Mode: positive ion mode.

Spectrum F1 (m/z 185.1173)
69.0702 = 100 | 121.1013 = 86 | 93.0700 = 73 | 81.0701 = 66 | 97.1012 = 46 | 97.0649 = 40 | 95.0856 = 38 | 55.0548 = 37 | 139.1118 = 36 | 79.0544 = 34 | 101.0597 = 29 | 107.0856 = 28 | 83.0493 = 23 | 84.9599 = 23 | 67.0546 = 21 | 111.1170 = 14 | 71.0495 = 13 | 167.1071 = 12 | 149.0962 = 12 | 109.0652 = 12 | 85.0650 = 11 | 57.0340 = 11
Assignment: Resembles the [M+H]+ spectrum of Allyl hexanoate (C=CCOC(=O)CCCCC, m/z 157.1223); the precursor differs by +CO. Likely C10H16O3, observed as [M+H]+. The formula is firmer than the structure. Observed at 152 s.
Fragment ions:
- 55.0548: C4H7+
- 57.0340: C3H5O+
- 67.0546: C5H7+
- 69.0702: C5H9+
- 71.0495: C4H7O+
- 79.0544: C6H7+
- 81.0701: C6H9+
- 83.0493: C5H7O+
- 85.0650: C5H9O+
- 93.0700: C7H9+
- 95.0856: C7H11+
- 97.0649: C6H9O+
- 97.1012: C7H13+
- 101.0597: C5H9O2+
- 109.0652: C7H9O+
- 111.1170: C8H15+
- 139.1118: C9H15O+
- 149.0962: C10H13O+
- 167.1071: C10H15O2+

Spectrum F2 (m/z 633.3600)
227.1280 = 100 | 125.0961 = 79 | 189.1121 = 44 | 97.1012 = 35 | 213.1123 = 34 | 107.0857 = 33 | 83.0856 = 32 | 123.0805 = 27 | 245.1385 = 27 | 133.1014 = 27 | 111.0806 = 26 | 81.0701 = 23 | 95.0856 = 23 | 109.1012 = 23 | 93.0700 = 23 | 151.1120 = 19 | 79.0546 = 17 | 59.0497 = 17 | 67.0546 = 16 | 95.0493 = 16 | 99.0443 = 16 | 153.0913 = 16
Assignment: Ion formula C30H53N2O12+; adduct and structure open. This ion alone may not settle the call. Observed at 202 s.
Fragment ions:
- 59.0497: C3H7O+
- 67.0546: C5H7+
- 79.0546: C6H7+
- 81.0701: C6H9+
- 83.0856: C6H11+
- 93.0700: C7H9+
- 95.0493: C6H7O+
- 95.0856: C7H11+
- 97.1012: C7H13+
- 99.0443: C5H7O2+
- 107.0857: C8H11+
- 109.1012: C8H13+
- 111.0806: C7H11O+
- 133.1014: C10H13+
- 151.1120: C10H15O+
- 153.0913: C9H13O2+
- 189.1121: C9H17O4+
- 213.1123: C11H17O4+
- 227.1280: C12H19O4+
- 245.1385: C12H21O5+

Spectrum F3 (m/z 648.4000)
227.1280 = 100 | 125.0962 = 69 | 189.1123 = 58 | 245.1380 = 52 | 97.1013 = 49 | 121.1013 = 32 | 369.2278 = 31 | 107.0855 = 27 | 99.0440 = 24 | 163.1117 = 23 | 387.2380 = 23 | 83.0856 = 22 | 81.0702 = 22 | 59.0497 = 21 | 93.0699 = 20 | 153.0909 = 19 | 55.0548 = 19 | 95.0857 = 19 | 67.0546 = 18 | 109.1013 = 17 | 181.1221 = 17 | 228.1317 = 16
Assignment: Ion C32H58NO12+, likely [M+NH4]+ of C32H54O12; structure open. Observed at 213 s.
Fragment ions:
- 55.0548: C4H7+
- 59.0497: C3H7O+
- 67.0546: C5H7+
- 81.0702: C6H9+
- 83.0856: C6H11+
- 93.0699: C7H9+
- 95.0857: C7H11+
- 97.1013: C7H13+
- 99.0440: C5H7O2+
- 107.0855: C8H11+
- 109.1013: C8H13+
- 153.0909: C9H13O2+
- 163.1117: C11H15O+
- 181.1221: C11H17O2+
- 189.1123: C9H17O4+
- 227.1280: C12H19O4+
- 245.1380: C12H21O5+
- 369.2278: C20H33O6+
- 387.2380: C20H35O7+

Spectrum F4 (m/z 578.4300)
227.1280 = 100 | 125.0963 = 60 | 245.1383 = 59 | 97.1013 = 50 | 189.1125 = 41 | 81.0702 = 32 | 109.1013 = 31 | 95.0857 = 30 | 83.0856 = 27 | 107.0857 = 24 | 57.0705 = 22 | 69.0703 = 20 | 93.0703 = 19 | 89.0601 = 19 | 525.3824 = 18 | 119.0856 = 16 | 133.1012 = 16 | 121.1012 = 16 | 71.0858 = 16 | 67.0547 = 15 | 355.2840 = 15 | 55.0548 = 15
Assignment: Ion C30H60NO9+, likely [M+NH4]+ of C30H56O9; structure open. Class: Fatty Acyls. Observed at 248 s.
Fragment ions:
- 55.0548: C4H7+
- 57.0705: C4H9+
- 67.0547: C5H7+
- 69.0703: C5H9+
- 71.0858: C5H11+
- 81.0702: C6H9+
- 83.0856: C6H11+
- 89.0601: C4H9O2+
- 93.0703: C7H9+
- 95.0857: C7H11+
- 97.1013: C7H13+
- 107.0857: C8H11+
- 109.1013: C8H13+
- 119.0856: C9H11+
- 133.1012: C10H13+
- 189.1125: C9H17O4+
- 227.1280: C12H19O4+
- 245.1383: C12H21O5+
- 355.2840: C21H39O4+
- 525.3824: C30H53O7+

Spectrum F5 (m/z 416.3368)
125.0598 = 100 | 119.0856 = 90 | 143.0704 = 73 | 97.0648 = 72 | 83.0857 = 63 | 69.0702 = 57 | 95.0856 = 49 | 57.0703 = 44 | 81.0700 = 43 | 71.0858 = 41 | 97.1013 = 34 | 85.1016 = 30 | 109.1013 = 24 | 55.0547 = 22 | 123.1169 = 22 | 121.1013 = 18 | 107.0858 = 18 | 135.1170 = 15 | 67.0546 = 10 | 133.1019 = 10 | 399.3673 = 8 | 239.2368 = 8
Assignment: Ion C23H46NO5+, likely [M+NH4]+ of C23H42O5; structure open. Observed at 315 s.
Fragment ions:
- 55.0547: C4H7+
- 57.0703: C4H9+
- 67.0546: C5H7+
- 69.0702: C5H9+
- 71.0858: C5H11+
- 81.0700: C6H9+
- 83.0857: C6H11+
- 85.1016: C6H13+
- 95.0856: C7H11+
- 97.0648: C6H9O+
- 97.1013: C7H13+
- 107.0858: C8H11+
- 109.1013: C8H13+
- 119.0856: C9H11+
- 123.1169: C9H15+
- 125.0598: C7H9O2+
- 133.1019: C10H13+
- 135.1170: C10H15+
- 143.0704: C7H11O3+
- 239.2368: C16H31O+

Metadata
Species: Homo sapiens
Instrument: Q Exactive
Time: day 0
Extract: ethanol-water (9:1)
Method: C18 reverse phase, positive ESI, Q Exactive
Material: arm skin swab
Tags: SEED, untargeted metabolomics, fecal
